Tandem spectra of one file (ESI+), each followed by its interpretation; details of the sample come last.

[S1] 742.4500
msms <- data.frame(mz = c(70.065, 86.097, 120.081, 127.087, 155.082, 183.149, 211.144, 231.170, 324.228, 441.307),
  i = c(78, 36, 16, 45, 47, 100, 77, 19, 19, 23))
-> C38H60N7O8+; most likely C38H59N7O8 as [M+H]+. No structure assigned. Likely class: Polypeptides. Confidence 0.99. tR 3.9 min.
Fragment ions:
- m/z 441.307 C22H41N4O5+
- m/z 324.228 C17H30N3O3+
- m/z 231.170 C11H23N2O3+
- m/z 211.144 C11H19N2O2+
- m/z 183.149 C10H19N2O+
- m/z 155.082 C7H11N2O2+
- m/z 127.087 C6H11N2O+
- m/z 120.081 C8H10N+
- m/z 86.097 C5H12N+
- m/z 70.065 C4H8N+
Ranked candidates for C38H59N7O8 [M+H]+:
- CCC(C)C(NC(=O)C(NC(=O)C1CCCN1C(=O)C(Cc1ccccc1)NC(=O)C1CCCN1C(=O)CN)C(C)CC)C(=O)NC(C(=O)O)C(C)C, p=48%
- CCC(C)C(NC(=O)C1CCCN1C(=O)C(Cc1ccccc1)NC(=O)C1CCCN1C(=O)CN)C(=O)NC(CC(C)C)C(=O)NC(C(=O)O)C(C)C, p=12%
- something else, p=40%

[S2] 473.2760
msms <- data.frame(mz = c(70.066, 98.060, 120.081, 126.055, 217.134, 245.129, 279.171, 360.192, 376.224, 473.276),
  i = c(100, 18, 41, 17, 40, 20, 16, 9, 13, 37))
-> C25H37N4O5+; most likely C25H36N4O5 as [M+H]+. No structure assigned. Likely class: Polypeptides. Confidence 1.00. tR 4.1 min.
Fragment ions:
- m/z 473.276 C25H37N4O5+ precursor
- m/z 376.224 C20H30N3O4+
- m/z 360.192 C19H26N3O4+
- m/z 279.171 C15H23N2O3+
- m/z 245.129 C14H17N2O2+
- m/z 217.134 C13H17N2O+
- m/z 126.055 C6H8NO2+
- m/z 120.081 C8H10N+
- m/z 98.060 C5H8NO+
- m/z 70.066 C4H8N+
Ranked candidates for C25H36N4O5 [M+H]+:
- CC(C)CC(NC(=O)C(Cc1ccccc1)NC(=O)C1CCCN1C(=O)C1CCCN1)C(=O)O (in silico), p=16%
- CCC(C)C(NC(=O)C(Cc1ccccc1)NC(=O)C1CCCN1C(=O)C1CCCN1)C(=O)O (in silico), p=7%
- something else, p=77%

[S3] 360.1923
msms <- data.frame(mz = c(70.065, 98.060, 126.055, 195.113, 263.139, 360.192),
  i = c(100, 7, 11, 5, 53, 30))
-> C19H26N3O4+; most likely C19H25N3O4 as [M+H]+. No structure assigned. Likely class: Polypeptides. Confidence 0.97. tR 4.1 min.
Fragment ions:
- m/z 360.192 C19H26N3O4+ precursor
- m/z 263.139 C14H19N2O3+
- m/z 195.113 C10H15N2O2+
- m/z 126.055 C6H8NO2+
- m/z 98.060 C5H8NO+
- m/z 70.065 C4H8N+
Ranked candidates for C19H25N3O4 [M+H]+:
- Pro-Pro-Phe, O=C(O)C(Cc1ccccc1)NC(=O)C1CCCN1C(=O)C1CCCN1, p=51%
- Pro-Phe-Pro, O=C(NC(Cc1ccccc1)C(=O)N1CCCC1C(=O)O)C1CCCN1, p=4%
- something else, p=45%

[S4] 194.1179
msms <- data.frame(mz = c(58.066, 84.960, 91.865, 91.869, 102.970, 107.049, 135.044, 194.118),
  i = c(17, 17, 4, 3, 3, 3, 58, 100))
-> Ion formula C11H16NO2+; adduct and structure open. Confidence 1.00. tR 4.2 min.
Fragment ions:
- m/z 194.118 C11H16NO2+ precursor
- m/z 135.044 C8H7O2+
- m/z 107.049 C7H7O+
- m/z 58.066 C3H8N+
Ranked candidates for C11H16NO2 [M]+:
- (4-carboxyphenyl)methyl-trimethylazanium, C[N+](C)(C)Cc1ccc(C(=O)O)cc1, p=33%
- (3-carboxyphenyl)methyl-trimethylazanium, C[N+](C)(C)Cc1cccc(C(=O)O)c1, p=5%
- something else, p=62%

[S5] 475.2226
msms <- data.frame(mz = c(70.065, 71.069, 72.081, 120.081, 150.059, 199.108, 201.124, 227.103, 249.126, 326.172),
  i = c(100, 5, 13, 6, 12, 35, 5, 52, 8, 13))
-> C20H35N4O7S+; most likely C20H34N4O7S as [M+H]+. No structure assigned. Likely class: Polypeptides. Confidence 0.96. tR 4.4 min.
Fragment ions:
- m/z 326.172 C15H24N3O5+
- m/z 249.126 C10H21N2O3S+
- m/z 227.103 C10H15N2O4+
- m/z 201.124 C9H17N2O3+
- m/z 199.108 C9H15N2O3+
- m/z 150.059 C5H12NO2S+
- m/z 120.081 C8H10N+
- m/z 72.081 C4H10N+
- m/z 70.065 C4H8N+
Ranked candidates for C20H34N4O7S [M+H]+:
- CSCCC(NC(=O)C(NC(=O)C(CCC(=O)O)NC(=O)C1CCCN1)C(C)C)C(=O)O (in silico), p=21%
- something else, p=79%

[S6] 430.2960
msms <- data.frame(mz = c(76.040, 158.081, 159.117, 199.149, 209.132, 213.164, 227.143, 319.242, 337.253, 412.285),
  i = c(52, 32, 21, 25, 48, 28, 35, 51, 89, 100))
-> [M+H-2H2O]+, C26H43NO6, CC(CCC(=O)NCC(=O)O)C1CCC2C3C(O)CC4CC(O)CCC4(C)C3CC(O)C12C, glycocholic acid [level 2]. (Lipids and lipid-like molecules / Steroids and steroid derivatives). tR 4.5 min.
Fragment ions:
- m/z 412.285 C26H38NO3+
- m/z 337.253 C24H33O+
- m/z 319.242 C24H31+
- m/z 227.143 C16H19O+
- m/z 213.164 C16H21+
- m/z 209.132 C16H17+
- m/z 199.149 C15H19+
- m/z 159.117 C12H15+
- m/z 158.081 C7H12NO3+ from *C(C)CCC(=O)NCC(=O)O
- m/z 76.040 C2H6NO2+

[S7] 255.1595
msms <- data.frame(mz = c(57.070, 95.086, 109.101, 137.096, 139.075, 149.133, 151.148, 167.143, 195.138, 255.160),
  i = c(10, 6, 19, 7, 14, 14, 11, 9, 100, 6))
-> C14H23O4+; most likely C14H22O4 as [M+H]+. No structure assigned. Confidence 0.91. tR 4.8 min.
Fragment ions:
- m/z 255.160 C14H23O4+ precursor
- m/z 195.138 C12H19O2+
- m/z 167.143 C11H19O+
- m/z 151.148 C11H19+
- m/z 149.133 C11H17+
- m/z 139.075 C8H11O2+
- m/z 137.096 C9H13O+
- m/z 109.101 C8H13+
- m/z 95.086 C7H11+
- m/z 57.070 C4H9+

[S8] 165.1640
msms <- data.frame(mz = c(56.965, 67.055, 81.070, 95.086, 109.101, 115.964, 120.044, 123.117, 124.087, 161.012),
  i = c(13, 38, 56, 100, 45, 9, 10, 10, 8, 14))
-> Ion formula C12H21+; adduct and structure open. Confidence 1.00. tR 5.0 min.
Fragment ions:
- m/z 123.117 C9H15+
- m/z 109.101 C8H13+
- m/z 95.086 C7H11+
- m/z 81.070 C6H9+
- m/z 67.055 C5H7+
Ranked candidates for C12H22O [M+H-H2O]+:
- Geosmin, CC1CCCC2(C)CCCCC12O, p=6%
- dodeca-3,5-dien-2-ol, CCCCCCC=CC=CC(C)O, p=6%
- CCC=CC=CC(O)CCCCC (in silico), p=3%
- something else, p=85%

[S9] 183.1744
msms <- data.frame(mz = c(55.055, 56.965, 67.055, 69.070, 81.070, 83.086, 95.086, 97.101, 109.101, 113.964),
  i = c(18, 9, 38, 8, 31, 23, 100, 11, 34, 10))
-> Ion formula C12H23O+; adduct and structure open. Confidence 1.00. tR 5.0 min.
Fragment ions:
- m/z 109.101 C8H13+
- m/z 97.101 C7H13+
- m/z 95.086 C7H11+
- m/z 83.086 C6H11+
- m/z 81.070 C6H9+
- m/z 69.070 C5H9+
- m/z 67.055 C5H7+
- m/z 55.055 C4H7+
Ranked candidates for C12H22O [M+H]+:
- dodec-6-en-2-one, CCCCCC=CCCCC(C)=O, p=5%
- something else, p=95%

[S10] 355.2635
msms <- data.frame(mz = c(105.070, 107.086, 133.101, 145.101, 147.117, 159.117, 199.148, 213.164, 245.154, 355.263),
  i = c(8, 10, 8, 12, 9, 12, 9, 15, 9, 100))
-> Ion formula C24H35O2+; adduct and structure open. Confidence 1.00. tR 5.0 min.
Fragment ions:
- m/z 355.263 C24H35O2+ precursor
- m/z 245.154 C16H21O2+
- m/z 213.164 C16H21+
- m/z 199.148 C15H19+
- m/z 159.117 C12H15+
- m/z 147.117 C11H15+
- m/z 145.101 C11H13+
- m/z 133.101 C10H13+
- m/z 107.086 C8H11+
- m/z 105.070 C8H9+

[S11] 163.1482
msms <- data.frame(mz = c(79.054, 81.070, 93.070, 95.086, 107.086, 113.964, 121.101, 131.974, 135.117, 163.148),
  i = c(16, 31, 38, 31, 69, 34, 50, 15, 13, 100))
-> Ion formula C12H19+; adduct and structure open. Confidence 0.99. tR 5.0 min.
Fragment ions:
- m/z 163.148 C12H19+ precursor
- m/z 135.117 C10H15+
- m/z 121.101 C9H13+
- m/z 107.086 C8H11+
- m/z 95.086 C7H11+
- m/z 93.070 C7H9+
- m/z 81.070 C6H9+
- m/z 79.054 C6H7+

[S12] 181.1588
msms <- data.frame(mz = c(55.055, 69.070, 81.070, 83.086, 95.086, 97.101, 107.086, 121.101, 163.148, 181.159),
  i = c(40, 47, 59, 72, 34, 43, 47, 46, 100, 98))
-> Ion formula C12H21O+; adduct and structure open. Confidence 1.00. tR 5.0 min.
Fragment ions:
- m/z 181.159 C12H21O+ precursor
- m/z 163.148 C12H19+
- m/z 121.101 C9H13+
- m/z 107.086 C8H11+
- m/z 97.101 C7H13+
- m/z 95.086 C7H11+
- m/z 83.086 C6H11+
- m/z 81.070 C6H9+
- m/z 69.070 C5H9+
- m/z 55.055 C4H7+

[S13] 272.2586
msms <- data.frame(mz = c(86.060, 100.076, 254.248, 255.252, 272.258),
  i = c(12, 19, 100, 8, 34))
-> C16H34NO2+; most likely C16H33NO2 as [M+H]+. No structure assigned. Confidence 0.81. tR 5.2 min.
Fragment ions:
- m/z 272.258 C16H34NO2+ precursor
- m/z 254.248 C16H32NO+
- m/z 100.076 C5H10NO+
- m/z 86.060 C4H8NO+
Ranked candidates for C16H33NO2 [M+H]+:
- CCCCCCCCCCCCN1CCOC(O)C1 (in silico), p=11%
- something else, p=89%

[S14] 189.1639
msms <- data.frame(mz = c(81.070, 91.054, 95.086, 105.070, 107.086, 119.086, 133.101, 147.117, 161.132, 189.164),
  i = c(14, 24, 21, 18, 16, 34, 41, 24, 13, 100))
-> Ion formula C14H21+; adduct and structure open. Confidence 1.00. tR 5.3 min.
Fragment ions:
- m/z 189.164 C14H21+ precursor
- m/z 161.132 C12H17+
- m/z 147.117 C11H15+
- m/z 133.101 C10H13+
- m/z 119.086 C9H11+
- m/z 107.086 C8H11+
- m/z 105.070 C8H9+
- m/z 95.086 C7H11+
- m/z 91.054 C7H7+
- m/z 81.070 C6H9+

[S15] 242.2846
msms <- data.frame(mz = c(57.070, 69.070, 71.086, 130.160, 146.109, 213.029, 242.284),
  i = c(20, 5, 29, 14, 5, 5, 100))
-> Ion formula C16H36N+; adduct and structure open. Likely class: Organonitrogen compounds. Confidence 1.00. tR 5.4 min.
Fragment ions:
- m/z 242.284 C16H36N+ precursor
- m/z 130.160 C8H20N+
- m/z 71.086 C5H11+
- m/z 69.070 C5H9+
- m/z 57.070 C4H9+

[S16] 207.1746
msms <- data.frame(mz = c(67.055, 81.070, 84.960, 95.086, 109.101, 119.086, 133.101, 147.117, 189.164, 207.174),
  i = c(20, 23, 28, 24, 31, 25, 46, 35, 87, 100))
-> Ion formula C14H23O+; adduct and structure open. Confidence 1.00. tR 5.4 min.
Fragment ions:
- m/z 207.174 C14H23O+ precursor
- m/z 189.164 C14H21+
- m/z 147.117 C11H15+
- m/z 133.101 C10H13+
- m/z 119.086 C9H11+
- m/z 109.101 C8H13+
- m/z 95.086 C7H11+
- m/z 81.070 C6H9+
- m/z 67.055 C5H7+

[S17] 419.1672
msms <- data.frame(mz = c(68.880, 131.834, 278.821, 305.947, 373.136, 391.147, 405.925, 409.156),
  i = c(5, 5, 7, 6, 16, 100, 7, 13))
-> Not annotated. tR 5.7 min.

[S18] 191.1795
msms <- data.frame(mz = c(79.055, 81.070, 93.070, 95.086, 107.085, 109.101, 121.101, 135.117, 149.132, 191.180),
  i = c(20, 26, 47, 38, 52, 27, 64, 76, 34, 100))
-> Ion formula C14H23+; adduct and structure open. Confidence 1.00. tR 5.8 min.
Fragment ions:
- m/z 191.180 C14H23+ precursor
- m/z 149.132 C11H17+
- m/z 135.117 C10H15+
- m/z 121.101 C9H13+
- m/z 109.101 C8H13+
- m/z 107.085 C8H11+
- m/z 95.086 C7H11+
- m/z 93.070 C7H9+
- m/z 81.070 C6H9+
- m/z 79.055 C6H7+

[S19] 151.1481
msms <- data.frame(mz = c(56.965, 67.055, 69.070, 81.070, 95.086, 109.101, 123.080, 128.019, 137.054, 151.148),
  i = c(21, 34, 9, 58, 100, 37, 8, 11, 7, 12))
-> Ion formula C11H19+; adduct and structure open. Confidence 1.00. tR 5.8 min.
Fragment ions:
- m/z 151.148 C11H19+ precursor
- m/z 109.101 C8H13+
- m/z 95.086 C7H11+
- m/z 81.070 C6H9+
- m/z 69.070 C5H9+
- m/z 67.055 C5H7+

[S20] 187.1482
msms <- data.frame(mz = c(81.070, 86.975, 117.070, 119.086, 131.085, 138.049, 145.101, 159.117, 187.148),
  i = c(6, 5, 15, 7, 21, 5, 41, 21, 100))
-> Ion formula C14H19+; adduct and structure open. Confidence 1.00. tR 5.9 min.
Fragment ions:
- m/z 187.148 C14H19+ precursor
- m/z 159.117 C12H15+
- m/z 145.101 C11H13+
- m/z 131.085 C10H11+
- m/z 119.086 C9H11+
- m/z 117.070 C9H9+
- m/z 81.070 C6H9+

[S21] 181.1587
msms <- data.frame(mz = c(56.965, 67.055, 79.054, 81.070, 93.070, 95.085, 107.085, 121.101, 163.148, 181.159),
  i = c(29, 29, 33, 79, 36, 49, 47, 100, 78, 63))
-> Ion formula C12H21O+; adduct and structure open. Confidence 1.00. tR 5.9 min.
Fragment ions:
- m/z 181.159 C12H21O+ precursor
- m/z 163.148 C12H19+
- m/z 121.101 C9H13+
- m/z 107.085 C8H11+
- m/z 95.085 C7H11+
- m/z 93.070 C7H9+
- m/z 81.070 C6H9+
- m/z 79.054 C6H7+
- m/z 67.055 C5H7+

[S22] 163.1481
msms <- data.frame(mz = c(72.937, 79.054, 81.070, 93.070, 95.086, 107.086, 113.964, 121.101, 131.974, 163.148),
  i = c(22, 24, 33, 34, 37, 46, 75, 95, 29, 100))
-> Ion formula C12H19+; adduct and structure open. Confidence 0.99. tR 6.0 min.
Fragment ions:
- m/z 163.148 C12H19+ precursor
- m/z 121.101 C9H13+
- m/z 107.086 C8H11+
- m/z 95.086 C7H11+
- m/z 93.070 C7H9+
- m/z 81.070 C6H9+
- m/z 79.054 C6H7+

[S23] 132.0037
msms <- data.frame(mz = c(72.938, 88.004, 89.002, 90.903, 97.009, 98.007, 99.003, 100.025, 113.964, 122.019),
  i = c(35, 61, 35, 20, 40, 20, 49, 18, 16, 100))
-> No annotation. tR 6.2 min.

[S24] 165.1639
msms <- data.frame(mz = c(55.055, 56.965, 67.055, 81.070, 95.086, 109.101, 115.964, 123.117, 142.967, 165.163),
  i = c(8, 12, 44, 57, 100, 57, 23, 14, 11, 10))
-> Ion formula C12H21+; adduct and structure open. Confidence 1.00. tR 6.2 min.
Fragment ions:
- m/z 165.163 C12H21+ precursor
- m/z 123.117 C9H15+
- m/z 109.101 C8H13+
- m/z 95.086 C7H11+
- m/z 81.070 C6H9+
- m/z 67.055 C5H7+
- m/z 55.055 C4H7+
Ranked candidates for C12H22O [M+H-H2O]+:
- Geosmin, CC1CCCC2(C)CCCCC12O, p=6%
- dodeca-3,5-dien-2-ol, CCCCCCC=CC=CC(C)O, p=6%
- CCC=CC=CC(O)CCCCC (in silico), p=3%
- something else, p=85%

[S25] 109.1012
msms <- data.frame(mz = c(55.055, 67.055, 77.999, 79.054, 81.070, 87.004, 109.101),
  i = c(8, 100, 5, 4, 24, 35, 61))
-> Ion formula C8H13+; adduct and structure open. Confidence 1.00. tR 6.3 min.
Fragment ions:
- m/z 109.101 C8H13+ precursor
- m/z 81.070 C6H9+
- m/z 79.054 C6H7+
- m/z 67.055 C5H7+
- m/z 55.055 C4H7+

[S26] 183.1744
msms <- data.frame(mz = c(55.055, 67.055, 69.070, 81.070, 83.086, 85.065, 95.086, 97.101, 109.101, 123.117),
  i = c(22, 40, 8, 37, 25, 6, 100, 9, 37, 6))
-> Ion formula C12H23O+; adduct and structure open. Confidence 1.00. tR 6.3 min.
Fragment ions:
- m/z 123.117 C9H15+
- m/z 109.101 C8H13+
- m/z 97.101 C7H13+
- m/z 95.086 C7H11+
- m/z 85.065 C5H9O+
- m/z 83.086 C6H11+
- m/z 81.070 C6H9+
- m/z 69.070 C5H9+
- m/z 67.055 C5H7+
- m/z 55.055 C4H7+

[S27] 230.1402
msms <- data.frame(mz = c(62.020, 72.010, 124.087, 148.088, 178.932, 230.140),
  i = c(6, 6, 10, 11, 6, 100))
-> Not annotated. tR 7.1 min.

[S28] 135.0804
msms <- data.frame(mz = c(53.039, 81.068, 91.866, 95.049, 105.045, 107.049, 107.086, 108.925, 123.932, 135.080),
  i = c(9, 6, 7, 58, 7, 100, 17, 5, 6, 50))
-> Ion formula C9H11O+; adduct and structure open. Likely class: Phenol ethers. Confidence 1.00. tR 7.4 min.
Fragment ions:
- m/z 135.080 C9H11O+ precursor
- m/z 107.086 C8H11+
- m/z 107.049 C7H7O+
- m/z 95.049 C6H7O+
- m/z 53.039 C4H5+

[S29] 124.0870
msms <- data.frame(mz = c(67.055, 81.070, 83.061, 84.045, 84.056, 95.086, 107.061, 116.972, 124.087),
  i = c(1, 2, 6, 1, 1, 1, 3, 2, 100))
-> Ion formula C6H10N3+; adduct and structure open. Likely class: Diazines. Confidence 1.00. tR 8.7 min.
Fragment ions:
- m/z 124.087 C6H10N3+ precursor
- m/z 107.061 C6H7N2+
- m/z 84.056 C3H6N3+
- m/z 83.061 C4H7N2+
- m/z 67.055 C5H7+

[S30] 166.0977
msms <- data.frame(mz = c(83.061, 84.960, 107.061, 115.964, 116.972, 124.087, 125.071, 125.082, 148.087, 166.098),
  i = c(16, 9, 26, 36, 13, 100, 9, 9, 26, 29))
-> C8H12N3O+; most likely C8H11N3O as [M+H]+. No structure assigned. Confidence 0.94. tR 8.9 min.
Fragment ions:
- m/z 166.098 C8H12N3O+ precursor
- m/z 148.087 C8H10N3+
- m/z 125.071 C6H9N2O+
- m/z 124.087 C6H10N3+
- m/z 107.061 C6H7N2+
- m/z 83.061 C4H7N2+

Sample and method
Organism or sample type: Pseudomonas psychrophila
MS platform: Q Exactive
Preparation in this study: Bacterial SPE extracts; C18 reversed-phase UHPLC, Thermo Q Exactive, positive polarity LC-MS/MS.
Method: C18 RP, positive, Q Exactive
Project: Pseudomonas psychrophila strain JB418 W and M
Repository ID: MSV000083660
